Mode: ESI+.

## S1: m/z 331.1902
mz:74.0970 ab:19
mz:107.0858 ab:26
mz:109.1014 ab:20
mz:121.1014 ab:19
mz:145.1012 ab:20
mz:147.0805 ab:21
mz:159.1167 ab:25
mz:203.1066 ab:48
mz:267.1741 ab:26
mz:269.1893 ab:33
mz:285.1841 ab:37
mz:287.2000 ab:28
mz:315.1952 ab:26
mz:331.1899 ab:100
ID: Ion formula C20H27O4+; adduct and structure open. (p = 1.00). Observed at 4.4 min.
Peak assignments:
107.0858 C8H11+
109.1014 C8H13+
147.0805 C10H11O+
203.1066 C13H15O2+
267.1741 C19H23O+ (loss of CH2O2 + H2O)
287.2000 C19H27O2+ (loss of CO2)
331.1899 C20H27O4+ (precursor)

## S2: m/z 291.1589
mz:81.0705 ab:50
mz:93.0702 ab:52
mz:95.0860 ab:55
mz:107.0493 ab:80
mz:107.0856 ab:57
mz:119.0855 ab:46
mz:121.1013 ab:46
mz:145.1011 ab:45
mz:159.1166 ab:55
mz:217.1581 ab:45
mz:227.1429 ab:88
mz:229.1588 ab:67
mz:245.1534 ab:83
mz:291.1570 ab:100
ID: No confident match or formula. Observed at 4.4 min.

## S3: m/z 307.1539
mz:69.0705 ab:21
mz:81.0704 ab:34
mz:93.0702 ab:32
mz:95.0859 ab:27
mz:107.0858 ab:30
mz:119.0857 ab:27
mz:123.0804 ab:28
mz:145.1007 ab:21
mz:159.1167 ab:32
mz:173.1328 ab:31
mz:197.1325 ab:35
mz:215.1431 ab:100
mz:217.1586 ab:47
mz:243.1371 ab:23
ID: C17H23O5+; most likely C17H22O5 as [M+H]+. No structure assigned. (p = 0.73). Observed at 4.4 min.
Candidates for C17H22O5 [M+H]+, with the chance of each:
Tenulin, CC1CC2OC(=O)C3(C)C2C(OC3(C)O)C2(C)C(=O)C=CC12 (20%)
CC1CCC23C4C(=O)OC2(C1)OC1OC(=O)C4C1(C)C3(C)C (7%)
CC(C)(C)C1C2OC(=O)C1C1(C)CC3OC34C(=O)OC2C14C (6%)
none of these (67%)
Peak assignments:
69.0705 C5H9+
81.0704 C6H9+
93.0702 C7H9+
95.0859 C7H11+
107.0858 C8H11+
119.0857 C9H11+
123.0804 C8H11O+
197.1325 C15H17+
215.1431 C15H19O+ (loss of C2H4O4)
217.1586 C15H21O+ (loss of C2H2O4)

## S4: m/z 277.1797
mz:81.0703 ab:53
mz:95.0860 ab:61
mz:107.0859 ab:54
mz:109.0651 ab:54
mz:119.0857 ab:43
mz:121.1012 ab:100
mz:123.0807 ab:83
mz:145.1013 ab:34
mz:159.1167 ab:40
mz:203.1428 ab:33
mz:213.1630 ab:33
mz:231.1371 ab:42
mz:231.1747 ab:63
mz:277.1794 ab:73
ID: Ion formula C17H25O3+; adduct and structure open. (p = 1.00). Observed at 4.5 min.
Candidates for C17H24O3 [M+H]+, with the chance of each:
13-Keto-8(14)-Podocarpen-18-oic acid, CC1(C(=O)O)CCCC2(C)C3CCC(=O)C=C3CCC12 (14%)
none of these (86%)
Peak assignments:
81.0703 C6H9+
95.0860 C7H11+
107.0859 C8H11+
109.0651 C7H9O+
119.0857 C9H11+
123.0807 C8H11O+
203.1428 C14H19O+ (loss of C3H6O2)
231.1747 C16H23O+ (loss of CH2O2)
277.1794 C17H25O3+ (precursor)

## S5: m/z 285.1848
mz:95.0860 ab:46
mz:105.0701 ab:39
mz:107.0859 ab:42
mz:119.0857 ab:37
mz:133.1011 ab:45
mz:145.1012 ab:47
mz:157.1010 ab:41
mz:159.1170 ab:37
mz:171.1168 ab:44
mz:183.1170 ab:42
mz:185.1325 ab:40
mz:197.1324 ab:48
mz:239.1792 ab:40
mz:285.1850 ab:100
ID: Ion formula C19H25O2+; adduct and structure open. (p = 1.00). Observed at 4.5 min.
Peak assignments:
95.0860 C7H11+
105.0701 C8H9+
107.0859 C8H11+
119.0857 C9H11+
183.1170 C14H15+
185.1325 C14H17+
197.1324 C15H17+ (loss of C4H8O2)
239.1792 C18H23+ (loss of CH2O2)
285.1850 C19H25O2+ (precursor)

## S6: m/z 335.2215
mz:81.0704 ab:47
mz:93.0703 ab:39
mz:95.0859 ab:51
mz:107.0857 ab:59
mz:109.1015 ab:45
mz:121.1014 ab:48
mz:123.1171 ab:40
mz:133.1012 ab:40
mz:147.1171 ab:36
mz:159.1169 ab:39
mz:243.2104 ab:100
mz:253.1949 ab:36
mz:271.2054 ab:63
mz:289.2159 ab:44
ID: C20H31O4+; most likely C20H30O4 as [M+H]+. No structure assigned. (p = 0.94). Observed at 4.5 min.
Candidates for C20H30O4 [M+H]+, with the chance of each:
C=CC1(C)CC(O)C2(CCC3C(C)(C(=O)O)CCCC3(C)C2=O)C1 (12%)
CC1(C(=O)O)CCCC2(C)C3CCC4CC3(CCC12)CC4C(=O)O (10%)
Agathic acid, C=C1CCC2C(C)(C(=O)O)CCCC2(C)C1CCC(C)=CC(=O)O (5%)
CC12CCC3C4(C)CCCC(C)(C(=O)O)C4CCC3(C1)C(O)C2=O (4%)
CC1C(=O)C23CCC4C(C)(C(=O)O)CCCC4(C)C2(O)CCC1C3 (4%)
none of these (65%)
Peak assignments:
81.0704 C6H9+
93.0703 C7H9+
95.0859 C7H11+
107.0857 C8H11+
109.1015 C8H13+
243.2104 C18H27+ (loss of C2H4O4)
253.1949 C19H25+ (loss of CH6O4)
271.2054 C19H27O+ (loss of CH2O2 + H2O)
289.2159 C19H29O2+ (loss of CH2O2)

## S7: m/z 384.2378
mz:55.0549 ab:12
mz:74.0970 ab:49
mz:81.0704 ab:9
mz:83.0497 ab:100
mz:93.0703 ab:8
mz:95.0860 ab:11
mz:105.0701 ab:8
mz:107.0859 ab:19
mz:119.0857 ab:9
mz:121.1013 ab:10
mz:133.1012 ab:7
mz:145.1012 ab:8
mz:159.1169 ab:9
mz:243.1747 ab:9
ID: Ion formula C20H34NO6+; adduct and structure open. (p = 1.00). Observed at 4.5 min.
Peak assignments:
55.0549 C4H7+
81.0704 C6H9+
83.0497 C5H7O+
93.0703 C7H9+
95.0860 C7H11+
105.0701 C8H9+
107.0859 C8H11+
119.0857 C9H11+
243.1747 C17H23O+

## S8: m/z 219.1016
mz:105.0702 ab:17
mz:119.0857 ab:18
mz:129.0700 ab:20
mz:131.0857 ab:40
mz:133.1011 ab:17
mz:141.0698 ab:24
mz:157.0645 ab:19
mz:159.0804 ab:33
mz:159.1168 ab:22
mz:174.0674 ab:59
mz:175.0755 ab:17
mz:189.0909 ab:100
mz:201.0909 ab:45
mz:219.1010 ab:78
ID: Ion formula C13H15O3+; adduct and structure open. (p = 1.00). Observed at 4.5 min.
Peak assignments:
105.0702 C8H9+
119.0857 C9H11+
129.0700 C10H9+ (loss of C3H6O3)
141.0698 C11H9+ (loss of C2H6O3)
157.0645 C11H9O+ (loss of C2H6O2)
159.0804 C11H11O+ (loss of C2H4O2)
174.0674 C11H10O2+•
175.0755 C11H11O2+ (loss of C2H4O)
189.0909 C12H13O2+ (loss of CH2O)
201.0909 C13H13O2+ (loss of H2O)
219.1010 C13H15O3+ (precursor)

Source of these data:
Source given for the study: environmental samples
MS platform: Q Exactive HF
Preparation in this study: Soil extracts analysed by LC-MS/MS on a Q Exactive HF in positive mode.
Setting: forest
Method: positive mode LC-MS/MS, Q Exactive HF
Material: forest soil
Dataset: Tuebingen Forest Soil Meta-Metabolome
Repository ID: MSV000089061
